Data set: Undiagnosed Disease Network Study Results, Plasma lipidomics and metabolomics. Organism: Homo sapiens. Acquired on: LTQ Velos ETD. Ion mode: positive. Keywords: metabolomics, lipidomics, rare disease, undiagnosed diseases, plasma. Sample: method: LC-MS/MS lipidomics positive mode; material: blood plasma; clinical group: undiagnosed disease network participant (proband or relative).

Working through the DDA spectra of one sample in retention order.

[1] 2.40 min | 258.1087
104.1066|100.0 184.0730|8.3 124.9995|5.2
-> The ion is C8H21NO6P+. Confidence 0.99.
Peak assignments: m/z 184.0730 C5H15NO4P+ loss of C3H6O2; m/z 124.9995 C2H6O4P+; m/z 104.1066 C5H14NO+

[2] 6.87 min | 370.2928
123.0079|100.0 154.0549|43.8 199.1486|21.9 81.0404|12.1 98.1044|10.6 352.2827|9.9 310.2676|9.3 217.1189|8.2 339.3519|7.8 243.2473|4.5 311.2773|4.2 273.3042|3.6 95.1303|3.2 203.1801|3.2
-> The ion is C21H40NO4+. Confidence 0.95.
Peak assignments: m/z 352.2827 C21H38NO3+ loss of H2O

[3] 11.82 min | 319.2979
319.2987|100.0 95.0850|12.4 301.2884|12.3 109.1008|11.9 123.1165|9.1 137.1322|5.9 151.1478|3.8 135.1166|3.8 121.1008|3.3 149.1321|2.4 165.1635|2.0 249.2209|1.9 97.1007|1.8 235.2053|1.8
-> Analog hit: FA 18:2 | [M+H-H2O]+ | delta +56.0626 | +C4H8. 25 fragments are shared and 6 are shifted. That gives C22H39O+. Reads as C4H8 more (longer chain). The link is tentative.
Peak assignments: m/z 319.2987 C22H39O+ (precursor); m/z 301.2884 C22H37+ loss of H2O; m/z 235.2053 C16H27O+ loss of C6H12; m/z 165.1635 C12H21+; m/z 151.1478 C11H19+; m/z 149.1321 C11H17+; m/z 137.1322 C10H17+; m/z 135.1166 C10H15+; m/z 123.1165 C9H15+; m/z 121.1008 C9H13+; m/z 109.1008 C8H13+; m/z 97.1007 C7H13+; m/z 95.0850 C7H11+

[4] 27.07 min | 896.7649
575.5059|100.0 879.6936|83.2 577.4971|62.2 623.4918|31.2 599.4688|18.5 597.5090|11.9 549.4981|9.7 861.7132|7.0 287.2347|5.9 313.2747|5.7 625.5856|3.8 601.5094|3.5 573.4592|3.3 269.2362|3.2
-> The ion is C57H102NO6+. Confidence 0.97.
Peak assignments: m/z 623.4918 C40H65NO4+•; m/z 597.5090 C36H69O6+; m/z 577.4971 C40H65O2+; m/z 575.5059 C40H65NO+•; m/z 287.2347 C20H31O+
